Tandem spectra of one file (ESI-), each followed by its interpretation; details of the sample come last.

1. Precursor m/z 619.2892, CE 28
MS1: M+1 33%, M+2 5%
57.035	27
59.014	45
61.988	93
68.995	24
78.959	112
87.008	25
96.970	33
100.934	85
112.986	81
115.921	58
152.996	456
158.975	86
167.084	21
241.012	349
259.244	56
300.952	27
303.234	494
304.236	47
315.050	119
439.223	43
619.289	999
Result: LPI 20:4, C29H49O12P, [M-H]-; lysophosphatidylinositol by its class-specific fragments. Elutes at 3.8 min.

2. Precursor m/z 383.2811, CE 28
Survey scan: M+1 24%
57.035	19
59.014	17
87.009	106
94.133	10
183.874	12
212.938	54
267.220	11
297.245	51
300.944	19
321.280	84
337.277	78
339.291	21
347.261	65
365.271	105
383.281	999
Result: Ion formula C22H39O5-; adduct and structure open. Estimated probability 1.00. Elutes at 3.8 min.

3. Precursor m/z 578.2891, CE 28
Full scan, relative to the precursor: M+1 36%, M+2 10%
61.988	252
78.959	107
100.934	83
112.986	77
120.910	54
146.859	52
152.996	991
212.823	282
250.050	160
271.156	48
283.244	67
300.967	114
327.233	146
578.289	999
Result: Unknown. Elutes at 3.8 min.

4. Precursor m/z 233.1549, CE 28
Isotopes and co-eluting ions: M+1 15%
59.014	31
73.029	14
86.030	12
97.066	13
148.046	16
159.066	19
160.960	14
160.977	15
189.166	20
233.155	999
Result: Ion formula C15H21O2-; adduct and structure open. Estimated probability 0.98. Elutes at 3.8 min.

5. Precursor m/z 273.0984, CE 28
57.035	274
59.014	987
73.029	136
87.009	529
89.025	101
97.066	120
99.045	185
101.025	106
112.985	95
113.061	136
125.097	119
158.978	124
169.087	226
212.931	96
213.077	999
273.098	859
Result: Ion formula C12H17O7-; adduct and structure open. Estimated probability 0.99. Elutes at 3.8 min.

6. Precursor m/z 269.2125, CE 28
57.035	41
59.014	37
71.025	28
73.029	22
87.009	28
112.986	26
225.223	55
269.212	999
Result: Ion formula C16H29O3-; adduct and structure open. Estimated probability 0.93. Elutes at 3.8 min.

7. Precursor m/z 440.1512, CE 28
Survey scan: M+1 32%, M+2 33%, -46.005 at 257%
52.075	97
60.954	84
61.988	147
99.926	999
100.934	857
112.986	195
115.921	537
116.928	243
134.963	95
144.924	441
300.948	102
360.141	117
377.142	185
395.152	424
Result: No confident match or formula. Elutes at 3.8 min.

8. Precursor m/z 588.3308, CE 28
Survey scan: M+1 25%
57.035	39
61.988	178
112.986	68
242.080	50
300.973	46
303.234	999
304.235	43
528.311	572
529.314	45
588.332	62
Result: Lipid: LPC 20:4 (C28H50NO7P, [M+HCOO]-). Elutes at 3.8 min.

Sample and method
Organism or sample type: Mus musculus
MS platform: Thermo Q Exactive HF hybrid Orbitrap
Preparation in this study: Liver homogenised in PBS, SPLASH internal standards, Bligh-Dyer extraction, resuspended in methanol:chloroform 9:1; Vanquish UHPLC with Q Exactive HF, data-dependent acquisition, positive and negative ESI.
Run details: medium: standard chow diet; material: liver
Project: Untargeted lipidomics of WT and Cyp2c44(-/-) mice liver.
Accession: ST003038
